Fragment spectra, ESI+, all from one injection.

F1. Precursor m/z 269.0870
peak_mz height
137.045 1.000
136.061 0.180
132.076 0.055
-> [M+H]+ of C10H12N4O5: Inosine, O=c1nc[nH]c2c1ncn2C1OC(CO)C(O)C1O. Class: Purine nucleosides. Estimated probability 0.91. Elutes at 19 s.
Structure candidates for C10H12N4O5 [M+H]+, most likely first: Inosine, O=c1nc[nH]c2c1ncn2C1OC(CO)C(O)C1O: 91%; something else: 9%
Peak formulas, by exact mass: 132.076 = C4H10N3O2+ (loss of C6H3NO3); 136.061 = C4H10NO4+ (loss of C6H3N3O); 137.045 = C5H5N4O+ (loss of C5H8O4)

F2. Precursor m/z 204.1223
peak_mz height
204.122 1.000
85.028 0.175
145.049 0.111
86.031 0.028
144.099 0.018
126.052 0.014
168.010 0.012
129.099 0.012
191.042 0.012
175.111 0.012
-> Ion formula C9H18NO4+; adduct and structure open. Estimated probability 1.00. Elutes at 20 s.
Peak formulas, by exact mass: 85.028 = C4H5O2+ (loss of C5H13NO2); 145.049 = C6H9O4+ (loss of C3H9N); 204.122 = C9H18NO4+ precursor

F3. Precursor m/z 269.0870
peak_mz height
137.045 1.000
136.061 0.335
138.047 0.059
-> [M+H]+ of C10H12N4O5: Inosine, O=c1nc[nH]c2c1ncn2C1OC(CO)C(O)C1O. Estimated probability 0.91. Elutes at 54 s.
Structure candidates for C10H12N4O5 [M+H]+, most likely first: Inosine, O=c1nc[nH]c2c1ncn2C1OC(CO)C(O)C1O: 91%; something else: 9%
Peak formulas, by exact mass: 136.061 = C4H10NO4+ (loss of C6H3N3O); 137.045 = C5H5N4O+ (loss of C5H8O4)

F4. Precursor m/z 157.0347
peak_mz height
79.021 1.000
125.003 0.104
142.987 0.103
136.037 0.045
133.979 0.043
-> Ion formula C4H13O2S2+; adduct and structure open. Estimated probability 0.98. Elutes at 87 s.
Peak formulas, by exact mass: 79.021 = C2H7OS+ (loss of C2H6OS)

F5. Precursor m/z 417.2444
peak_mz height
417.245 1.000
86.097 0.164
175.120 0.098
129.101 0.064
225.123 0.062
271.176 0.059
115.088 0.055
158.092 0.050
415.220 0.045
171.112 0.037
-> Ion formula C17H33N6O6+; adduct and structure open. Estimated probability 0.93. Elutes at 105 s.
Structure candidates for C17H32N6O6 [M+H]+, most likely first: CC(C)CC(NC(=O)CCC(N)C(=O)O)C(=O)NC(CCCN=C(N)N)C(=O)O: 8%; glutamylisoleucylarginine, CCC(C)C(NC(=O)C(N)CCC(=O)O)C(=O)NC(CCCN=C(N)N)C(=O)O: 5%; isoleucylglutamylarginine, CCC(C)C(N)C(=O)NC(CCC(=O)O)C(=O)NC(CCCN=C(N)N)C(=O)O: 4%; something else: 83%
Peak formulas, by exact mass: 86.097 = C5H12N+; 129.101 = C6H13N2O+; 158.092 = C6H12N3O2+; 171.112 = C8H15N2O2+; 225.123 = C11H17N2O3+ (loss of C6H16N4O3); 271.176 = C12H23N4O3+ (loss of C5H10N2O3); 417.245 = C17H33N6O6+ precursor

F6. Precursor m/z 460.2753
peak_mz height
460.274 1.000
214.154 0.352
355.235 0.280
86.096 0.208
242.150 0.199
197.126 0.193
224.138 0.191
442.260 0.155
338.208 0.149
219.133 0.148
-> Likely formula C20H37N5O7 ([M+H]+, ion C20H38N5O7+). Estimated probability 0.95. Elutes at 114 s.
Peak formulas, by exact mass: 86.096 = C5H12N+; 214.154 = C10H20N3O2+; 219.133 = C9H19N2O4+; 224.138 = C11H18N3O2+; 242.150 = C11H20N3O3+; 338.208 = C17H28N3O4+ (loss of C3H10N2O3); 355.235 = C17H31N4O4+ (loss of C3H7NO3); 460.274 = C20H38N5O7+ precursor

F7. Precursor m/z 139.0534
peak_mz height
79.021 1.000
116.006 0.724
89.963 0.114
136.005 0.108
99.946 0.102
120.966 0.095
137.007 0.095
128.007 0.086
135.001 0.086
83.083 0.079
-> Unknown. Elutes at 176 s.

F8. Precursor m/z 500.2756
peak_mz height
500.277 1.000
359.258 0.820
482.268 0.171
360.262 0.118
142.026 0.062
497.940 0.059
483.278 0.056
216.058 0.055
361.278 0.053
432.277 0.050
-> Fragments are those of a lysophosphatidylethanolamine. Mass fits LPE 20:5, C25H42NO7P, as [M+H]+. Elutes at 225 s.
Peak formulas, by exact mass: 142.026 = C2H9NO4P+; 359.258 = C23H35O3+ (loss of C2H8NO4P); 482.268 = C25H41NO6P+ (loss of H2O); 500.277 = C25H43NO7P+ precursor

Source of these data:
Organism: Mus musculus
Mass spectrometer: maXis
Preparation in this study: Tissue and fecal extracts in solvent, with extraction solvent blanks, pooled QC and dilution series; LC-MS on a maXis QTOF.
Title: CalTech murine model autism study
MassIVE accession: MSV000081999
